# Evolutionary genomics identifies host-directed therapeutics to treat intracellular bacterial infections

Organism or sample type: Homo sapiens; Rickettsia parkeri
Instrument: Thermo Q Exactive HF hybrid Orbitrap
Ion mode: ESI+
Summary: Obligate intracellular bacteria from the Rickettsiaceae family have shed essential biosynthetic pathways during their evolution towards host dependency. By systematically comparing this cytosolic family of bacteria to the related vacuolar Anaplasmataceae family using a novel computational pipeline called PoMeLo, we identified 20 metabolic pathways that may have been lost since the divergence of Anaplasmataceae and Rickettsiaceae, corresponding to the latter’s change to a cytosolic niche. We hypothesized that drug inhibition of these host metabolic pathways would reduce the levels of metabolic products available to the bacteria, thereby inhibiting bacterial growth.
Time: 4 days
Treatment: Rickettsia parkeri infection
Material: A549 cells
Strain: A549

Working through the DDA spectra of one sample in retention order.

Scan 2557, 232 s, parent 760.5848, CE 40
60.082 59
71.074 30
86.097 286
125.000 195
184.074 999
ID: PC 34:1, C42H82NO8P, [M+H]+; phosphatidylcholine by its class-specific fragments.
Annotated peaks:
- 184.074 C5H15NO4P+
- 125.000 C2H6O4P+
- 86.097 C5H12N+
- 60.082 C3H10N+

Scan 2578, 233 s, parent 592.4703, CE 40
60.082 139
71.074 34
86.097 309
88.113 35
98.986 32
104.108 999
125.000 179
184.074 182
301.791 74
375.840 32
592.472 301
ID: Lipid LPC O-24:1 (C32H66NO6P, [M+H]+); chains and positions are not fixed.
Annotated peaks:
- 592.472 C32H67NO6P+ precursor
- 184.074 C5H15NO4P+
- 125.000 C2H6O4P+
- 104.108 C5H14NO+
- 86.097 C5H12N+
- 60.082 C3H10N+

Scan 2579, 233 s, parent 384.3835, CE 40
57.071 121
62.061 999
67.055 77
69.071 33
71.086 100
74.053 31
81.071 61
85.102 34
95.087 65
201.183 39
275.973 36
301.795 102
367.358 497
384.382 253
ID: Lipid: NAE 22:0 (C24H49NO2, [M+H]+).
Annotated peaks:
- 384.382 C24H50NO2+ precursor
- 95.087 C7H11+
- 81.071 C6H9+
- 71.086 C5H11+
- 67.055 C5H7+
- 62.061 C2H8NO+
- 57.071 C4H9+

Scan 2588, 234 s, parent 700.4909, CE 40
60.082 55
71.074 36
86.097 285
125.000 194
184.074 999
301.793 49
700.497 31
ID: Fragments are those of a phosphatidylcholine. Mass fits PC 30:3, C38H70NO8P, as [M+H]+.
Annotated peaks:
- 700.497 C38H71NO8P+ precursor
- 184.074 C5H15NO4P+
- 125.000 C2H6O4P+
- 86.097 C5H12N+
- 60.082 C3H10N+

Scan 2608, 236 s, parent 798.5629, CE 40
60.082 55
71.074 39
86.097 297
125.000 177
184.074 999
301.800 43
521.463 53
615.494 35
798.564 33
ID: Lipid PC 36:4;O (C44H80NO9P, [M+H]+); chains and positions are not fixed.
Annotated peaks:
- 798.564 C44H81NO9P+ precursor
- 184.074 C5H15NO4P+
- 125.000 C2H6O4P+
- 86.097 C5H12N+
- 60.082 C3H10N+

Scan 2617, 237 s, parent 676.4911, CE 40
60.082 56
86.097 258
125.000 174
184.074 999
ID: Lipid: PC 28:1 (C36H70NO8P, [M+H]+).
Annotated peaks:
- 184.074 C5H15NO4P+
- 125.000 C2H6O4P+
- 86.097 C5H12N+
- 60.082 C3H10N+

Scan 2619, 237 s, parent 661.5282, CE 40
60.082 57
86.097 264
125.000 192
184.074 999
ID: Fragments are those of a sphingomyelin. Mass fits SM 31:1;O2, C36H73N2O6P, as [M+H]+.
Annotated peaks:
- 184.074 C5H15NO4P+
- 125.000 C2H6O4P+
- 86.097 C5H12N+
- 60.082 C3H10N+

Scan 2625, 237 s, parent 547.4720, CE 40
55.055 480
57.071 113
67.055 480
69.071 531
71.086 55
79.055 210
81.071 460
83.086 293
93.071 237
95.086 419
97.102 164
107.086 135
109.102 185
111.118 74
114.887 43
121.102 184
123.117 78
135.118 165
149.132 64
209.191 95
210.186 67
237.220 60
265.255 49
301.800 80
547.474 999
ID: Likely formula C35H64O5 ([M+H-H2O]+, ion C35H63O4+). Likely class: Glycerolipids.
Annotated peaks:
- 547.474 C35H63O4+ precursor
- 265.255 C18H33O+
- 209.191 C14H25O+
- 135.118 C10H15+
- 123.117 C9H15+
- 121.102 C9H13+
- 111.118 C8H15+
- 109.102 C8H13+
- 107.086 C8H11+
- 97.102 C7H13+
- 95.086 C7H11+
- 93.071 C7H9+
- 83.086 C6H11+
- 81.071 C6H9+
- 79.055 C6H7+
- 71.086 C5H11+
- 69.071 C5H9+
- 67.055 C5H7+
- 57.071 C4H9+
- 55.055 C4H7+

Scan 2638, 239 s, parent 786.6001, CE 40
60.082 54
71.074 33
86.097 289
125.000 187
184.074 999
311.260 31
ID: Fragments are those of a phosphatidylcholine. Mass fits PC 36:2, C44H84NO8P, as [M+H]+.
Annotated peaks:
- 184.074 C5H15NO4P+
- 125.000 C2H6O4P+
- 86.097 C5H12N+
- 60.082 C3H10N+

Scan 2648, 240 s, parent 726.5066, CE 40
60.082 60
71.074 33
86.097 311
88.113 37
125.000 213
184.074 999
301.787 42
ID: phosphatidylcholine; PC 32:4; C40H72NO8P; [M+H]+.
Annotated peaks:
- 184.074 C5H15NO4P+
- 125.000 C2H6O4P+
- 86.097 C5H12N+
- 60.082 C3H10N+

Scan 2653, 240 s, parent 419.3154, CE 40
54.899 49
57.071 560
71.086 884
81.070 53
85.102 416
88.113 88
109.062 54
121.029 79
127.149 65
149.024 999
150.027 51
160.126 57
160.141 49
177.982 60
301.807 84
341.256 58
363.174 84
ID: Putatively Diisononyl phthalate (C26H42O4, [M+H]+): c1cccc(C(=O)OCCCCCCC(C)C)c1C(=O)OCCCCCCC(C)C Stereochemistry is not determined. Belongs to Benzenoids > Benzene and substituted derivatives.
Annotated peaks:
- 149.024 C8H5O3+
- 121.029 C7H5O2+
- 85.102 C6H13+
- 71.086 C5H11+
- 57.071 C4H9+

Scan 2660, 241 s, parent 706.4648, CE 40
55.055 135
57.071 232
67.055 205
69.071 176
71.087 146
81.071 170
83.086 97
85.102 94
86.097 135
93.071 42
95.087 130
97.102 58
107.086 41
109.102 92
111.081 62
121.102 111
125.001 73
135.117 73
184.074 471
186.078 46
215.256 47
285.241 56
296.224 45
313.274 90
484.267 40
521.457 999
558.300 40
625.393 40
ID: phosphatidylserine; PS 30:1; C36H68NO10P; [M+H]+. Sum composition; the individual chains are not resolved.
Annotated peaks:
- 296.224 C17H30NO3+
- 135.117 C10H15+
- 121.102 C9H13+
- 111.081 C7H11O+
- 109.102 C8H13+
- 107.086 C8H11+
- 97.102 C7H13+
- 95.087 C7H11+
- 93.071 C7H9+
- 85.102 C6H13+
- 83.086 C6H11+
- 81.071 C6H9+
- 71.087 C5H11+
- 69.071 C5H9+
- 67.055 C5H7+
- 57.071 C4H9+
- 55.055 C4H7+

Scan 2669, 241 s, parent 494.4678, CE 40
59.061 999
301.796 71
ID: No annotation.

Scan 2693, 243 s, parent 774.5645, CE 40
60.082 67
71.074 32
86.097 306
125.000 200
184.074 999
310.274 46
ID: The ion is C42H81NO9P+. Likely class: Glycerophospholipids.
Annotated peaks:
- 184.074 C5H15NO4P+
- 125.000 C2H6O4P+
- 86.097 C5H12N+
- 60.082 C3H10N+

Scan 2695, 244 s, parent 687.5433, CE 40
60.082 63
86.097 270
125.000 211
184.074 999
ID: sphingomyelin; SM 33:2;O2; C38H75N2O6P; [M+H]+.
Annotated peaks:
- 184.074 C5H15NO4P+
- 125.000 C2H6O4P+
- 86.097 C5H12N+
- 60.082 C3H10N+

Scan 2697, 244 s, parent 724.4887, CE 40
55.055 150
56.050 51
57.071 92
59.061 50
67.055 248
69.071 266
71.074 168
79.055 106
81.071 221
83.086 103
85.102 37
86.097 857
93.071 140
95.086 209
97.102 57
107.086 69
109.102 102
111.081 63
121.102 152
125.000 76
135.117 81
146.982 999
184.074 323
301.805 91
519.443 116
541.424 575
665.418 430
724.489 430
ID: Lipid PC 30:2 (C38H72NO8P, [M+Na]+); chains and positions are not fixed.
Annotated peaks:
- 724.489 C38H72NNaO8P+ precursor
- 665.418 C35H63NaO8P+ (C3H9N lost)
- 146.982 C2H5NaO4P+
- 135.117 C10H15+
- 121.102 C9H13+
- 111.081 C7H11O+
- 109.102 C8H13+
- 107.086 C8H11+
- 97.102 C7H13+
- 95.086 C7H11+
- 93.071 C7H9+
- 86.097 C5H12N+
- 83.086 C6H11+
- 81.071 C6H9+
- 79.055 C6H7+
- 69.071 C5H9+
- 67.055 C5H7+
- 57.071 C4H9+
- 56.050 C3H6N+
- 55.055 C4H7+

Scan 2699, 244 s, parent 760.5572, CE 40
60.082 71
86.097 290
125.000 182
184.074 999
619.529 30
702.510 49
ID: Not annotated.

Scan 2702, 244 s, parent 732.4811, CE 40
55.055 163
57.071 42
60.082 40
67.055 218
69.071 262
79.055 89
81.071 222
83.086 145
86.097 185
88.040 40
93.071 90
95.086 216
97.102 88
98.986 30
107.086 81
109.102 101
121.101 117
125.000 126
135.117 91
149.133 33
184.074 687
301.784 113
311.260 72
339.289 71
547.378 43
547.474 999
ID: phosphatidylserine; PS 32:2; C38H70NO10P; [M+H]+.
Annotated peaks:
- 547.378 C29H56O7P+
- 311.260 C19H35O3+
- 135.117 C10H15+
- 121.101 C9H13+
- 109.102 C8H13+
- 107.086 C8H11+
- 97.102 C7H13+
- 95.086 C7H11+
- 93.071 C7H9+
- 83.086 C6H11+
- 81.071 C6H9+
- 79.055 C6H7+
- 69.071 C5H9+
- 67.055 C5H7+
- 57.071 C4H9+
- 55.055 C4H7+

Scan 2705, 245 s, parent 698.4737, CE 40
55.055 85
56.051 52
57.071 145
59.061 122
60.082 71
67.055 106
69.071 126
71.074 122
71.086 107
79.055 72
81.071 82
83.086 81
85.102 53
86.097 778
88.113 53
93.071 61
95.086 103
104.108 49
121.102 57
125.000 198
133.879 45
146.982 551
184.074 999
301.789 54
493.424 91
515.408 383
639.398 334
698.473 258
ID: The ion is C36H70NNaO8P+. Likely class: Glycerophospholipids.
Annotated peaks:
- 698.473 C36H70NNaO8P+ precursor
- 146.982 C2H5NaO4P+
- 121.102 C9H13+
- 104.108 C5H14NO+
- 95.086 C7H11+
- 93.071 C7H9+
- 88.113 C5H14N+
- 86.097 C5H12N+
- 85.102 C6H13+
- 83.086 C6H11+
- 81.071 C6H9+
- 79.055 C6H7+
- 71.086 C5H11+
- 69.071 C5H9+
- 67.055 C5H7+
- 60.082 C3H10N+
- 57.071 C4H9+
- 56.051 C3H6N+
- 55.055 C4H7+

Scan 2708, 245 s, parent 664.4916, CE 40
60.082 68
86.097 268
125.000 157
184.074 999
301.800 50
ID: phosphatidylcholine; PC 27:0; C35H70NO8P; [M+H]+.
Annotated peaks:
- 184.074 C5H15NO4P+
- 125.000 C2H6O4P+
- 86.097 C5H12N+
- 60.082 C3H10N+

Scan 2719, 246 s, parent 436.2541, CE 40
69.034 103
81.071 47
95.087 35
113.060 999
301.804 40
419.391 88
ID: The ion is C20H38NO9+. Likely class: Carboxylic acids and derivatives.
Annotated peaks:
- 113.060 C6H9O2+
- 81.071 C6H9+
- 69.034 C4H5O+

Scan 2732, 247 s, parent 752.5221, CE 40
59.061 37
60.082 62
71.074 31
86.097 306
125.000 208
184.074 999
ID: phosphatidylcholine; PC 34:5; C42H74NO8P; [M+H]+.
Annotated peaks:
- 184.074 C5H15NO4P+
- 125.000 C2H6O4P+
- 86.097 C5H12N+
- 60.082 C3H10N+
